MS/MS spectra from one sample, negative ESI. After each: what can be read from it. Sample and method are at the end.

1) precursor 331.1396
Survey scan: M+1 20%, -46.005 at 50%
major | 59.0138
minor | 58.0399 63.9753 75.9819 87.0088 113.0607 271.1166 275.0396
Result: Composition C15H23O8-; not identified further. Confidence 0.99. RT = 274 s CE 30.
Peaks:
- 113.0607 C6H9O2-
- 87.0088 C3H3O3-
- 59.0138 C2H3O2-

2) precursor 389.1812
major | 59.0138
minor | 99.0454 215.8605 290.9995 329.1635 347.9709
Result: Composition C18H29O9-; not identified further. Confidence 0.98. RT = 274 s CE 30.
Peaks:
- 99.0454 C5H7O2-
- 59.0138 C2H3O2-

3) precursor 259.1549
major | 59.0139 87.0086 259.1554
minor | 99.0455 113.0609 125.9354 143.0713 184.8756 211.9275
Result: Composition C13H23O5-; not identified further. Confidence 1.00. RT = 275 s CE 30.
Peaks:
- 259.1554 C13H23O5- (precursor)
- 143.0713 C7H11O3-
- 113.0609 C6H9O2-
- 99.0455 C5H7O2-
- 87.0086 C3H3O3-
- 59.0139 C2H3O2-

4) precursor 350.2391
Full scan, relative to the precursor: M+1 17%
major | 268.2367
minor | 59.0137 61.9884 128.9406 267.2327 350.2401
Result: No annotation. RT = 275 s CE 30.

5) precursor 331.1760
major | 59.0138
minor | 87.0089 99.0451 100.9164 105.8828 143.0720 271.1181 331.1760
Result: Composition C16H27O7-; not identified further. Confidence 0.98. RT = 276 s CE 30.
Peaks:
- 331.1760 C16H27O7- (precursor)
- 271.1181 C13H19O6- (loss of C3H8O)
- 143.0720 C7H11O3-
- 99.0451 C5H7O2-
- 87.0089 C3H3O3-
- 59.0138 C2H3O2-

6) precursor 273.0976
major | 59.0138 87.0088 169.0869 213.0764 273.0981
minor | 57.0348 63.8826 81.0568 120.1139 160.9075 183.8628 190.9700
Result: Composition C12H17O7-; not identified further. Confidence 0.99. RT = 277 s CE 30.
Peaks:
- 273.0981 C12H17O7- (precursor)
- 213.0764 C10H13O5- (loss of C2H4O2)
- 169.0869 C9H13O3-
- 87.0088 C3H3O3-
- 59.0138 C2H3O2-
- 57.0348 C3H5O-

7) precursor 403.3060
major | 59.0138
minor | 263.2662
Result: Composition C22H43O6-; not identified further. Confidence 0.90. RT = 278 s CE 30.
Peaks:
- 59.0138 C2H3O2-

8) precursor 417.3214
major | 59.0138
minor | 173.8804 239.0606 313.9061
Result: Composition C23H45O6-; not identified further. Confidence 0.98. RT = 278 s CE 30.
Peaks:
- 59.0138 C2H3O2-

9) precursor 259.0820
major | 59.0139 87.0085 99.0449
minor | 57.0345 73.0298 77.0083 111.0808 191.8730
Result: Composition C11H15O7-; not identified further. Confidence 0.99. RT = 278 s CE 30.
Peaks:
- 111.0808 C7H11O-
- 99.0449 C5H7O2-
- 87.0085 C3H3O3-
- 73.0298 C3H5O2-
- 59.0139 C2H3O2-
- 57.0345 C3H5O-

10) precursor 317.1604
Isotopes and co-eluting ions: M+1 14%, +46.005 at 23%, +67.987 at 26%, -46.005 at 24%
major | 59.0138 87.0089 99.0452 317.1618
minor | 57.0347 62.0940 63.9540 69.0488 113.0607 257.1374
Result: Composition C15H25O7-; not identified further. Confidence 0.92. RT = 279 s CE 30.
Peaks:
- 317.1618 C15H25O7- (precursor)
- 113.0607 C6H9O2-
- 99.0452 C5H7O2-
- 87.0089 C3H3O3-
- 59.0138 C2H3O2-
- 57.0347 C3H5O-

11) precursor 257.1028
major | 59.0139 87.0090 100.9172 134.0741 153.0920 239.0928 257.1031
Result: Composition C12H17O6-; not identified further. Confidence 0.97. RT = 279 s CE 30.
Peaks:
- 257.1031 C12H17O6- (precursor)
- 239.0928 C12H15O5- (loss of H2O)
- 153.0920 C9H13O2-
- 134.0741 C9H10O-•
- 87.0090 C3H3O3-
- 59.0139 C2H3O2-

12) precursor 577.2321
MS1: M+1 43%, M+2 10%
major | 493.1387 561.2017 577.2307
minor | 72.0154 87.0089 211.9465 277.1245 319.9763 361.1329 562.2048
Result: Best formula C25H32F2N8O6 as [M-H]-; not identified further. RT = 279 s CE 30.
Peaks:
- 577.2307 C25H31F2N8O6- (precursor)
- 561.2017 C24H27F2N8O6- (loss of CH4)
- 493.1387 C19H19F2N8O6- (loss of C6H12)
- 361.1329 C14H19F2N4O5-
- 277.1245 C16H18FO3-
- 87.0089 C3H3O3-

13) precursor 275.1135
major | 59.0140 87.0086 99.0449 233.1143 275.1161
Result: Composition C12H19O7-; not identified further. Confidence 0.94. RT = 279 s CE 30.
Peaks:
- 275.1161 C12H19O7- (precursor)
- 99.0449 C5H7O2-
- 87.0086 C3H3O3-
- 59.0140 C2H3O2-

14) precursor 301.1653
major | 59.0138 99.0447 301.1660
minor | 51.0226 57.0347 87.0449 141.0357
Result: Composition C15H25O6-; not identified further. Confidence 0.99. RT = 279 s CE 30.
Peaks:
- 301.1660 C15H25O6- (precursor)
- 99.0447 C5H7O2-
- 87.0449 C4H7O2-
- 59.0138 C2H3O2-
- 57.0347 C3H5O-

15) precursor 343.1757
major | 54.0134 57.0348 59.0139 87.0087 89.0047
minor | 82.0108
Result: Composition C17H27O7-; not identified further. Confidence 0.99. RT = 280 s CE 30.
Peaks:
- 87.0087 C3H3O3-
- 59.0139 C2H3O2-
- 57.0348 C3H5O-

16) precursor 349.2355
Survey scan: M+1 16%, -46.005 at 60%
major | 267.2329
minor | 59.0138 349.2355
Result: Composition C19H34NaO4-; not identified further. Another ion of the same compound would help confirm this. Confidence 0.96. RT = 280 s CE 30.
Peaks:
- 349.2355 C19H34NaO4- (precursor)
- 267.2329 C17H31O2- (loss of C2H3NaO2)
- 59.0138 C2H3O2-

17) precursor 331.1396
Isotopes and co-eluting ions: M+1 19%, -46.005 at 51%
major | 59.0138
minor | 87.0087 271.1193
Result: Composition C15H23O8-; not identified further. Confidence 0.99. RT = 280 s CE 30.
Peaks:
- 271.1193 C13H19O6- (loss of C2H4O2)
- 87.0087 C3H3O3-
- 59.0138 C2H3O2-

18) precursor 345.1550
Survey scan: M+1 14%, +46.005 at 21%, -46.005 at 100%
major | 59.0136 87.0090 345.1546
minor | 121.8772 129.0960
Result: Composition C16H25O8-; not identified further. Confidence 0.90. RT = 280 s CE 30.
Peaks:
- 345.1546 C16H25O8- (precursor)
- 87.0090 C3H3O3-
- 59.0136 C2H3O2-

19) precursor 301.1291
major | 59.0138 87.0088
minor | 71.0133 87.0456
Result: Composition C14H21O7-; not identified further. Confidence 0.97. RT = 281 s CE 30.
Peaks:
- 87.0456 C4H7O2-
- 87.0088 C3H3O3-
- 71.0133 C3H3O2-
- 59.0138 C2H3O2-

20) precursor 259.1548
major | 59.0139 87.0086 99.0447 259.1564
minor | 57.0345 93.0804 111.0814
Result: Composition C13H23O5-; not identified further. Confidence 1.00. RT = 281 s CE 30.
Peaks:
- 259.1564 C13H23O5- (precursor)
- 111.0814 C7H11O-
- 99.0447 C5H7O2-
- 87.0086 C3H3O3-
- 59.0139 C2H3O2-
- 57.0345 C3H5O-

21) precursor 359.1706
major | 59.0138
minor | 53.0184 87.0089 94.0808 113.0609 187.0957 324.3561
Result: Composition C17H27O8-; not identified further. Confidence 0.98. RT = 282 s CE 30.
Peaks:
- 113.0609 C6H9O2-
- 87.0089 C3H3O3-
- 59.0138 C2H3O2-

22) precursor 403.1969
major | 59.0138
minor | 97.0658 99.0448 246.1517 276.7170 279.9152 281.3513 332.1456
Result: Composition C19H31O9-; not identified further. Confidence 1.00. RT = 282 s CE 30.
Peaks:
- 99.0448 C5H7O2-
- 97.0658 C6H9O-
- 59.0138 C2H3O2-

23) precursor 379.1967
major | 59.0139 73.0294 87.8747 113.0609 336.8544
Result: Composition C17H31O9-; not identified further. Confidence 0.90. RT = 283 s CE 30.
Peaks:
- 113.0609 C6H9O2-
- 73.0294 C3H5O2-
- 59.0139 C2H3O2-

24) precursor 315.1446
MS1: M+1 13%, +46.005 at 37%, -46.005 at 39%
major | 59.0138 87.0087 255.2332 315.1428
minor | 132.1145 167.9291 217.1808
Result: Composition C15H23O7-; not identified further. Another ion of the same compound would help confirm this. Confidence 0.93. RT = 283 s CE 30.
Peaks:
- 315.1428 C15H23O7- (precursor)
- 87.0087 C3H3O3-
- 59.0138 C2H3O2-

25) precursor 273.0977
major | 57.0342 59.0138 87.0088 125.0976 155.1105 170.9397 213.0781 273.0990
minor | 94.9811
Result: Composition C12H17O7-; not identified further. Confidence 0.99. RT = 283 s CE 30.
Peaks:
- 273.0990 C12H17O7- (precursor)
- 125.0976 C8H13O-
- 87.0088 C3H3O3-
- 59.0138 C2H3O2-
- 57.0342 C3H5O-

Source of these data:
Organism or sample type: Caenorhabditis elegans
MS platform: Thermo Orbitrap ID-X Tribrid
This injection: time: day 1 adult; medium: NGM plates with OP50, 51 mM NaCl; material: whole worms (day 1 adults); method: negative mode lipidomics, C18; genotype: wild type; sample source: C.Elegans tissue
Project: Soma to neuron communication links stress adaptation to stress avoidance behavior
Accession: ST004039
